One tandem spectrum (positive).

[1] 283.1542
{"peak_mz": [95.086,97.065,107.086,109.065,111.044,111.081,113.060,121.101,123.081,125.060,137.096,139.076,149.096,155.071,165.091,169.086,203.107,221.117,231.102,249.112,249.148,267.123], "ab": [37,41,28,64,48,39,75,34,100,30,38,24,24,27,24,25,52,62,25,92,33,52], "annotation": ["C7H11+","C6H9O+","C8H11+","C7H9O+","C6H7O2+","C7H11O+","C6H9O2+","","","C7H9O2+","C9H13O+","C8H11O2+","C10H13O+","C8H11O3+","C10H13O2+","C9H13O3+","C13H15O2+ (loss of C2H8O3)","C13H17O3+ (loss of C2H6O2)","C14H15O3+ (loss of CH8O2)","C14H17O4+ (loss of CH6O)","","C14H19O5+ (loss of CH4)"]}
ID: Ion formula C15H23O5+; adduct and structure open. Eluted at 3.5 min.

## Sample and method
Species: Mus musculus
Mass spectrometer: Q Exactive
Sample metadata: treatment: mono-colonized with Parabacteroides goldsteinii; material: feces
Data set: Mono-Colonized GF Reporter Mice
Tags: Germ-free, Mouse
MassIVE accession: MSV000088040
